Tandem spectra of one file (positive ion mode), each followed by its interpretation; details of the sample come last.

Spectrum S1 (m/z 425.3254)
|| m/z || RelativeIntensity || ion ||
|| 425.3274 || 49 || C25H45O5+ precursor ||
|| 271.2267 || 21 || C16H31O3+ ||
|| 217.1949 || 8 || C16H25+ ||
|| 147.1166 || 7 || C11H15+ ||
|| 137.1323 || 7 || C10H17+ ||
|| 135.1169 || 6 || C10H15+ ||
|| 123.1169 || 11 || C9H15+ ||
|| 121.1012 || 13 || C9H13+ ||
|| 111.1168 || 11 || C8H15+ ||
|| 109.1012 || 21 || C8H13+ ||
|| 99.0804 || 96 || C6H11O+ ||
|| 97.1012 || 22 || C7H13+ ||
|| 95.0855 || 29 || C7H11+ ||
|| 83.0857 || 19 || C6H11+ ||
|| 81.0700 || 26 || C6H9+ ||
|| 71.0858 || 100 || C5H11+ ||
|| 71.0495 || 10 || C4H7O+ ||
|| 69.0702 || 24 || C5H9+ ||
|| 67.0546 || 13 || C5H7+ ||
|| 57.0703 || 11 || C4H9+ ||
|| 57.0339 || 7 || C3H5O+ ||
|| 55.0548 || 8 || C4H7+ ||
Call: The ion is C25H45O5+. Estimated probability 0.95. Retention 8.4 min.

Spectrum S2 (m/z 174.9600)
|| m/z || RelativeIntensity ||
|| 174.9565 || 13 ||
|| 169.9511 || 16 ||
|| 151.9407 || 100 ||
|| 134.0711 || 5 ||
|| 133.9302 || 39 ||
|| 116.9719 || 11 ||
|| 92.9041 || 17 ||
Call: Not annotated. Retention 8.7 min.

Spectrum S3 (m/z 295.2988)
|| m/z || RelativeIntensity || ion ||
|| 295.2996 || 17 || C20H39O+ precursor ||
|| 277.2895 || 16 || C20H37+ loss of H2O ||
|| 277.2153 || 19 ||  ||
|| 151.1481 || 9 || C11H19+ ||
|| 141.1274 || 19 || C9H17O+ ||
|| 137.1323 || 28 || C10H17+ ||
|| 123.1165 || 37 || C9H15+ ||
|| 113.0960 || 67 || C7H13O+ ||
|| 111.1169 || 25 || C8H15+ ||
|| 109.1012 || 76 || C8H13+ ||
|| 97.1012 || 64 || C7H13+ ||
|| 95.0855 || 100 || C7H11+ ||
|| 85.1013 || 77 || C6H13+ ||
|| 85.0648 || 9 || C5H9O+ ||
|| 83.0857 || 55 || C6H11+ ||
|| 81.0700 || 87 || C6H9+ ||
|| 71.0858 || 47 || C5H11+ ||
|| 69.0703 || 63 || C5H9+ ||
|| 67.0546 || 37 || C5H7+ ||
|| 57.0704 || 49 || C4H9+ ||
|| 57.0340 || 43 || C3H5O+ ||
|| 55.0547 || 19 || C4H7+ ||
Call: The ion is C20H39O+. Estimated probability 0.99. Retention 8.6 min.

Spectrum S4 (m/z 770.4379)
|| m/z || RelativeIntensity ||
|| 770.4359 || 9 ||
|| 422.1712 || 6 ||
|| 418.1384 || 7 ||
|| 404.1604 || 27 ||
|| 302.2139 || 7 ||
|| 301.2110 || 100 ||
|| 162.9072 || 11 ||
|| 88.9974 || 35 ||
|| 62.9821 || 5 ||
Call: Unassigned. Retention 8.3 min.

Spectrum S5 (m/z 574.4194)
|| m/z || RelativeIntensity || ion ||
|| 574.4193 || 100 || C31H57N3NaO5+ precursor ||
|| 462.3380 || 6 ||  ||
|| 461.3350 || 52 || C25H46N2NaO4+ ||
|| 364.2822 || 24 ||  ||
|| 251.1358 || 4 || C11H20N2NaO3+ ||
|| 138.0526 || 25 || C5H9NNaO2+ ||
Call: C31H57N3NaO5+; most likely C31H57N3O5 as [M+Na]+. No structure assigned. Likely class: Polypeptides. Estimated probability 0.99. Retention 8.3 min.

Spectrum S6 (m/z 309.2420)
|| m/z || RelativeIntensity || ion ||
|| 309.2427 || 22 || C19H33O3+ precursor ||
|| 277.2159 || 68 || C18H29O2+ loss of CH4O ||
|| 259.2056 || 11 || C18H27O+ loss of CH6O2 ||
|| 165.1274 || 28 || C11H17O+ ||
|| 161.1328 || 15 || C12H17+ ||
|| 149.1323 || 12 || C11H17+ ||
|| 147.1168 || 45 || C11H15+ ||
|| 135.1167 || 19 || C10H15+ ||
|| 133.1008 || 11 || C10H13+ ||
|| 121.1012 || 25 || C9H13+ ||
|| 119.0857 || 18 || C9H11+ ||
|| 109.1013 || 18 || C8H13+ ||
|| 107.0855 || 19 || C8H11+ ||
|| 105.0700 || 12 || C8H9+ ||
|| 97.0648 || 100 || C6H9O+ ||
|| 95.0856 || 26 || C7H11+ ||
|| 93.0699 || 22 || C7H9+ ||
|| 83.0856 || 15 || C6H11+ ||
|| 81.0700 || 38 || C6H9+ ||
|| 69.0702 || 25 || C5H9+ ||
|| 67.0545 || 23 || C5H7+ ||
|| 55.0184 || 35 ||  ||
Call: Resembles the [M+H-H2O]+ spectrum of FA 18:1;O methyl ester (m/z 295.2632); the precursor differs by +O -H2. (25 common, 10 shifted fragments) That gives C19H33O3+. Reads as CH2 oxidized to a carbonyl. The formula is firmer than the structure. Retention 8.2 min.

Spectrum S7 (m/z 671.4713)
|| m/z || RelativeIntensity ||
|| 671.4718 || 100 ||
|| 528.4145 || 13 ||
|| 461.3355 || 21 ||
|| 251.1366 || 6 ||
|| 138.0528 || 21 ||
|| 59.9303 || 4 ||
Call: No confident match or formula. Retention 8.2 min.

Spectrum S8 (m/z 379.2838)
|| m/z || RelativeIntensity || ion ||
|| 379.2831 || 100 || C23H39O4+ precursor ||
|| 339.1646 || 22 ||  ||
|| 237.2407 || 8 ||  ||
|| 236.2384 || 36 ||  ||
|| 184.0736 || 63 || C9H12O4+• ||
|| 163.1487 || 8 || C12H19+ ||
|| 149.1327 || 9 || C11H17+ ||
|| 123.1166 || 22 || C9H15+ ||
|| 121.1012 || 28 || C9H13+ ||
|| 116.0705 || 8 ||  ||
|| 109.1013 || 59 || C8H13+ ||
|| 107.0855 || 11 || C8H11+ ||
|| 97.1014 || 9 || C7H13+ ||
|| 95.0856 || 81 || C7H11+ ||
|| 93.0701 || 22 || C7H9+ ||
|| 83.0855 || 10 || C6H11+ ||
|| 81.0700 || 95 || C6H9+ ||
|| 71.0858 || 21 || C5H11+ ||
|| 69.0702 || 29 || C5H9+ ||
|| 67.0546 || 58 || C5H7+ ||
|| 57.0703 || 21 || C4H9+ ||
|| 55.0548 || 11 || C4H7+ ||
Call: C23H39O4+ fits the precursor and fragments; [M+H]+ of C23H38O4. Structure not assigned. Retention 8.6 min.

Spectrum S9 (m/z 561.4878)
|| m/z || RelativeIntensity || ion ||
|| 561.4874 || 100 || C36H65O4+ precursor ||
|| 543.4751 || 10 || C36H63O3+ loss of H2O ||
|| 405.3714 || 9 || C27H49O2+ ||
|| 307.2620 || 13 || C20H35O2+ ||
|| 173.1324 || 8 || C13H17+ ||
|| 151.1480 || 9 || C11H19+ ||
|| 149.1325 || 8 || C11H17+ ||
|| 137.1324 || 12 || C10H17+ ||
|| 135.1166 || 15 || C10H15+ ||
|| 123.1167 || 21 || C9H15+ ||
|| 121.1011 || 17 || C9H13+ ||
|| 109.1012 || 43 || C8H13+ ||
|| 107.0855 || 13 || C8H11+ ||
|| 97.1012 || 19 || C7H13+ ||
|| 95.0855 || 76 || C7H11+ ||
|| 93.0700 || 13 || C7H9+ ||
|| 83.0856 || 24 || C6H11+ ||
|| 81.0700 || 68 || C6H9+ ||
|| 69.0702 || 26 || C5H9+ ||
|| 67.0545 || 44 || C5H7+ ||
|| 57.0704 || 11 || C4H9+ ||
|| 55.0547 || 11 || C4H7+ ||
Call: The ion is C36H65O4+. Estimated probability 1.00. Retention 8.5 min.

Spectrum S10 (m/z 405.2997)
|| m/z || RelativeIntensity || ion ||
|| 405.2995 || 100 || C25H41O4+ precursor ||
|| 313.2520 || 77 || C22H33O+ loss of C3H8O3 ||
|| 215.1795 || 24 || C16H23+ ||
|| 201.1637 || 27 || C15H21+ ||
|| 187.1480 || 23 || C14H19+ ||
|| 175.1481 || 24 || C13H19+ ||
|| 173.1325 || 28 || C13H17+ ||
|| 161.1325 || 28 || C12H17+ ||
|| 159.1169 || 31 || C12H15+ ||
|| 147.1167 || 25 || C11H15+ ||
|| 145.1012 || 35 || C11H13+ ||
|| 135.1168 || 25 || C10H15+ ||
|| 133.1011 || 34 || C10H13+ ||
|| 131.0855 || 33 || C10H11+ ||
|| 121.1011 || 33 || C9H13+ ||
|| 119.0855 || 30 || C9H11+ ||
|| 109.1012 || 21 || C8H13+ ||
|| 105.0335 || 53 || C7H5O+ ||
|| 95.0855 || 36 || C7H11+ ||
|| 93.0699 || 25 || C7H9+ ||
|| 81.0700 || 36 || C6H9+ ||
|| 67.0546 || 23 || C5H7+ ||
Call: The ion is C25H41O4+. Likely class: Glycerolipids. Estimated probability 1.00. Retention 8.2 min.

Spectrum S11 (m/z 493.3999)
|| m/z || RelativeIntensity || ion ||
|| 413.3238 || 6 ||  ||
|| 116.0706 || 100 || C5H10NO2+ ||
|| 86.0965 || 30 || C5H12N+ ||
|| 70.0654 || 49 || C4H8N+ ||
Call: C29H53N2O4+; most likely C29H52N2O4 as [M+H]+. No structure assigned. Likely class: Carboxylic acids and derivatives. Estimated probability 0.98. Retention 8.7 min.

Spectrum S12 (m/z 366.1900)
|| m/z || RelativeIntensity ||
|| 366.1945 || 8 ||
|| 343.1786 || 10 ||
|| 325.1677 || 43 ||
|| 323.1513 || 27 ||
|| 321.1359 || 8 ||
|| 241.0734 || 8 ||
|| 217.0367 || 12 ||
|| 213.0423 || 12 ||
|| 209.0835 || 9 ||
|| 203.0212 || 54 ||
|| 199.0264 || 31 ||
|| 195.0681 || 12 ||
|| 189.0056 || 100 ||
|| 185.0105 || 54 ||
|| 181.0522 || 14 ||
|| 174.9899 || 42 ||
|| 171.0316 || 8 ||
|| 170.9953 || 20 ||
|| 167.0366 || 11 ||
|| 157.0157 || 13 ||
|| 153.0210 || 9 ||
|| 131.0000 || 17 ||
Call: No annotation. Retention 8.6 min.

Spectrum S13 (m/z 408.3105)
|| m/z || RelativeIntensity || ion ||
|| 408.3116 || 100 || C24H42NO4+ precursor ||
|| 390.2995 || 67 || C24H40NO3+ loss of H2O ||
|| 362.3055 || 40 || C23H40NO2+ loss of CH2O2 ||
|| 315.2679 || 47 || C22H35O+ loss of C2H7NO3 ||
|| 147.1167 || 31 || C11H15+ ||
|| 135.1168 || 32 || C10H15+ ||
|| 133.1012 || 18 || C10H13+ ||
|| 121.1011 || 44 || C9H13+ ||
|| 119.0857 || 26 || C9H11+ ||
|| 109.1010 || 28 || C8H13+ ||
|| 107.0858 || 25 || C8H11+ ||
|| 99.0805 || 25 || C6H11O+ ||
|| 95.0855 || 60 || C7H11+ ||
|| 93.0698 || 27 || C7H9+ ||
|| 89.0598 || 29 ||  ||
|| 84.0809 || 18 || C5H10N+ ||
|| 83.0857 || 27 || C6H11+ ||
|| 81.0700 || 54 || C6H9+ ||
|| 71.0857 || 35 || C5H11+ ||
|| 69.0702 || 35 || C5H9+ ||
|| 67.0545 || 27 || C5H7+ ||
|| 57.0704 || 27 || C4H9+ ||
Call: The ion is C24H42NO4+. Estimated probability 1.00. Retention 8.5 min.

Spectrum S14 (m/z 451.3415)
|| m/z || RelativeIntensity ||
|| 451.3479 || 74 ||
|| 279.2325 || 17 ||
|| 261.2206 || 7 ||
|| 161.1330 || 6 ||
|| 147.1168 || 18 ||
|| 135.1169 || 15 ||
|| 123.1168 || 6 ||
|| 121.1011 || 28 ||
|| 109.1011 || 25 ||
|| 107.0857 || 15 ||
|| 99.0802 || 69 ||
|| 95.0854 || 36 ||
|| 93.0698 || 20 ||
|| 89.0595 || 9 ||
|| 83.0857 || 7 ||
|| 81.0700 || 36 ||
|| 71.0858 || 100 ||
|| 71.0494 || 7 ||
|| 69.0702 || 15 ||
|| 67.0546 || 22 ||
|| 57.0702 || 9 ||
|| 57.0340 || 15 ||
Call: Unknown. Retention 8.6 min.

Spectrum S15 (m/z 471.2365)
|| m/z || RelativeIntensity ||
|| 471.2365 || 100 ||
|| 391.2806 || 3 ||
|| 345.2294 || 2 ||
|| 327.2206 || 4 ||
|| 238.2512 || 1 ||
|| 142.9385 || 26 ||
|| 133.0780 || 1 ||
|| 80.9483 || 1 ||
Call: Not annotated. Retention 8.6 min.

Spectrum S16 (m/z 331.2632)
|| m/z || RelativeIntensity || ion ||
|| 331.2628 || 100 || C22H35O2+ precursor ||
|| 203.1793 || 9 || C15H23+ ||
|| 189.1636 || 11 || C14H21+ ||
|| 175.1480 || 17 || C13H19+ ||
|| 161.1324 || 20 || C12H17+ ||
|| 149.1324 || 11 || C11H17+ ||
|| 147.1167 || 16 || C11H15+ ||
|| 145.1010 || 8 || C11H13+ ||
|| 135.1167 || 18 || C10H15+ ||
|| 133.1011 || 21 || C10H13+ ||
|| 131.0854 || 8 || C10H11+ ||
|| 123.1167 || 12 || C9H15+ ||
|| 121.1011 || 23 || C9H13+ ||
|| 119.0855 || 17 || C9H11+ ||
|| 109.1012 || 21 || C8H13+ ||
|| 107.0854 || 14 || C8H11+ ||
|| 105.0698 || 13 || C8H9+ ||
|| 95.0854 || 31 || C7H11+ ||
|| 93.0698 || 14 || C7H9+ ||
|| 91.0542 || 12 || C7H7+ ||
|| 81.0700 || 29 || C6H9+ ||
|| 67.0545 || 17 || C5H7+ ||
Call: The ion is C22H35O2+. Likely class: Fatty Acyls. Estimated probability 1.00. Retention 8.5 min.

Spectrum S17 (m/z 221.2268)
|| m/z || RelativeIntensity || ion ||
|| 221.2263 || 13 || C16H29+ precursor ||
|| 157.9325 || 6 ||  ||
|| 156.9698 || 15 ||  ||
|| 151.1484 || 4 || C11H19+ loss of C5H10 ||
|| 138.9585 || 4 ||  ||
|| 137.1325 || 9 || C10H17+ loss of C6H12 ||
|| 123.1168 || 20 || C9H15+ loss of C7H14 ||
|| 113.9637 || 8 ||  ||
|| 109.1012 || 46 || C8H13+ ||
|| 97.1014 || 7 || C7H13+ ||
|| 95.0855 || 100 || C7H11+ ||
|| 83.0856 || 16 || C6H11+ ||
|| 81.0701 || 74 || C6H9+ ||
|| 69.0702 || 16 || C5H9+ ||
|| 67.0546 || 51 || C5H7+ ||
|| 55.0548 || 9 || C4H7+ ||
Call: The ion is C16H29+. Estimated probability 1.00. Retention 8.2 min.

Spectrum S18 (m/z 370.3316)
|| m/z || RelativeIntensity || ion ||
|| 261.2584 || 6 || C19H33+ ||
|| 135.1168 || 6 || C10H15+ ||
|| 132.1019 || 62 || C6H14NO2+ ||
|| 121.1011 || 8 || C9H13+ ||
|| 97.1016 || 5 || C7H13+ ||
|| 95.0856 || 10 || C7H11+ ||
|| 86.0965 || 100 || C5H12N+ ||
|| 83.0857 || 6 || C6H11+ ||
|| 81.0700 || 11 || C6H9+ ||
|| 71.0859 || 7 || C5H11+ ||
|| 67.0546 || 7 || C5H7+ ||
|| 57.0703 || 10 || C4H9+ ||
Call: C22H44NO3+; most likely C22H43NO3 as [M+H]+. No structure assigned. Likely class: Carboxylic acids and derivatives. Estimated probability 0.97. Retention 8.7 min.
Chance of each structure for C22H43NO3 [M+H]+: Leu-C16:0, CCCCCCCCCCCCCCCC(=O)NC(CC(C)C)C(=O)O, p=0.30; N-Palmitoyl isoleucine, CCCCCCCCCCCCCCCC(=O)NC(C(=O)O)C(C)CC, p=0.09; something else, p=0.61

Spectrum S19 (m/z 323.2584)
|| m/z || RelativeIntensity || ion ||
|| 323.2574 || 100 || C20H35O3+ precursor ||
|| 305.2479 || 21 || C20H33O2+ loss of H2O ||
|| 247.2410 || 9 || C18H31+ loss of C2H4O3 ||
|| 179.1429 || 8 ||  ||
|| 167.1430 || 5 ||  ||
|| 163.1479 || 8 || C12H19+ ||
|| 163.1116 || 17 ||  ||
|| 149.1324 || 5 || C11H17+ ||
|| 135.1163 || 11 || C10H15+ ||
|| 121.1010 || 12 || C9H13+ ||
|| 109.1009 || 12 || C8H13+ ||
|| 107.0855 || 12 || C8H11+ ||
|| 97.1013 || 15 || C7H13+ ||
|| 95.0854 || 19 || C7H11+ ||
|| 85.1010 || 5 || C6H13+ ||
|| 83.0855 || 12 || C6H11+ ||
|| 81.0701 || 17 || C6H9+ ||
|| 71.0856 || 12 || C5H11+ ||
|| 69.0702 || 14 || C5H9+ ||
|| 67.0544 || 8 || C5H7+ ||
|| 57.0703 || 14 || C4H9+ ||
|| 55.0547 || 8 || C4H7+ ||
Call: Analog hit: FA 18:1 | [M+H-H2O]+ | delta +58.0055 | +C2H2O2. (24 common, 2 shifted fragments) Ion formula C20H35O3+. The formula is firmer than the structure. Retention 8.5 min.

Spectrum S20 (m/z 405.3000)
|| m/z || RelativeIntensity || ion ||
|| 405.2996 || 74 || C25H41O4+ precursor ||
|| 323.1671 || 28 ||  ||
|| 261.2210 || 23 || C18H29O+ ||
|| 161.1328 || 11 || C12H17+ ||
|| 159.1170 || 12 || C12H15+ ||
|| 149.1325 || 16 || C11H17+ ||
|| 145.0859 || 15 || C7H13O3+ ||
|| 135.1167 || 26 || C10H15+ ||
|| 133.1012 || 15 || C10H13+ ||
|| 131.0856 || 12 || C10H11+ ||
|| 121.1010 || 30 || C9H13+ ||
|| 120.0811 || 11 ||  ||
|| 119.0855 || 15 || C9H11+ ||
|| 109.1010 || 16 || C8H13+ ||
|| 107.0855 || 22 || C8H11+ ||
|| 95.0856 || 29 || C7H11+ ||
|| 93.0698 || 35 || C7H9+ ||
|| 81.0701 || 33 || C6H9+ ||
|| 79.0544 || 22 || C6H7+ ||
|| 71.0494 || 100 || C4H7O+ ||
|| 69.0702 || 13 || C5H9+ ||
|| 67.0545 || 21 || C5H7+ ||
Call: Ion C25H41O4+; neutral C25H40O4, RDBE 6; structure open. Retention 8.7 min.

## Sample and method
Source given for the study: food fermentation metagenome
Instrument: Q Exactive
Preparation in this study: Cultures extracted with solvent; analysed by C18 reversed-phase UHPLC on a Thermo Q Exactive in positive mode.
Method: C18 RP-UHPLC positive, Q Exactive
Title: cheese cultures - Jan 2018
